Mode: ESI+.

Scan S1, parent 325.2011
s (40-100%) | 71.0859 / 81.0701 [C6H9+] / 93.0700 [C7H9+] / 95.0856 [C7H11+] / 99.0442 [C5H7O2+] / 99.0805 / 107.0857 [C8H11+] / 109.1014 [C8H13+] / 123.0805 / 125.0962 / 137.0962 [C9H13O+] / 289.1800 / 307.1903 [C18H27O4+ (loss of H2O)] / 325.1995 [C18H29O5+ precursor]
Call: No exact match. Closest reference: FA 18:3;O2 ([M+H-H2O]+ 293.2111), shifted by +31.9898 (+O2). That gives C18H29O5+. The scaffold is a hypothesis. Retention 203 s.

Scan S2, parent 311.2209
s (40-100%) | 57.0704 [C4H9+] / 81.0701 [C6H9+] / 85.0650 [C5H9O+] / 93.0700 [C7H9+] / 97.1013 [C7H13+] / 107.0856 [C8H11+] / 125.0962 / 275.2004 [C18H27O2+ (loss of 2 H2O)] / 293.2107 [C18H29O3+ (loss of H2O)]
m (10-40%) | 67.0546 [C5H7+] / 95.0856 [C7H11+] / 109.1013 [C8H13+] / 121.1013 / 189.1124 [C9H17O4+]
Call: Composition C18H31O4+; not identified further. Likely class: Fatty Acyls. (p = 1.00). Retention 204 s.

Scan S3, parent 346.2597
s (40-100%) | 81.0701 [C6H9+] / 95.0857 [C7H11+] / 109.1013 [C8H13+] / 125.0962 / 265.2162 [C17H29O2+ (loss of CH7NO3)] / 293.2110 [C18H29O3+ (loss of 2 H2O + NH3)] / 311.2211 [C18H31O4+ (loss of H2O + NH3)]
m (10-40%) | 67.0546 [C5H7+] / 93.0700 [C7H9+] / 99.0806 [C6H11O+] / 107.0857 [C8H11+] / 139.1119 [C9H15O+] / 183.1021 [C10H15O3+] / 189.1124 [C9H17O4+]
Call: C18H36NO5+; most likely C18H32O5 as [M+NH4]+. No structure assigned. Likely class: Fatty Acyls. (p = 0.94). Retention 206 s.

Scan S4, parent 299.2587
s (40-100%) | 69.0703 [C5H9+] / 71.0495 / 71.0859 [C5H11+] / 81.0701 [C6H9+] / 83.0857 [C6H11+] / 93.0700 [C7H9+] / 95.0857 [C7H11+] / 97.1013 [C7H13+] / 99.0806 [C6H11O+] / 109.1014 [C8H13+] / 111.1170 [C8H15+] / 123.0806
m (10-40%) | 57.0704 [C4H9+] / 97.0650 [C6H9O+]
Call: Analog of FA 18:2; mass difference +18.0106, +H2O. Ion formula C18H35O3+. Probably water added: a hydrated form, or a less dehydrated ion of the same compound; the site is not known. Treat the relationship as a lead only. Retention 210 s.

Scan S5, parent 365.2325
s (40-100%) | 95.0857 [C7H11+] / 99.0806 [C6H11O+] / 365.2319 [C21H33O5+ precursor]
m (10-40%) | 71.0859 [C5H11+] / 81.0701 [C6H9+] / 93.0701 [C7H9+] / 107.0857 [C8H11+] / 109.0650 [C7H9O+] / 109.1014 [C8H13+] / 123.0807 / 125.0963 / 127.0755 [C7H11O2+] / 149.0964 / 179.1068 [C11H15O2+]
Call: Best ion formula, uncertain: C21H33O5+. (p = 0.81). Retention 211 s.

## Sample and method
Organism: Homo sapiens
Acquired on: Q Exactive
Method: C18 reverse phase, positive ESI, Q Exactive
Time: day 7
Extract: ethanol-water (9:1)
Material: arm skin swab
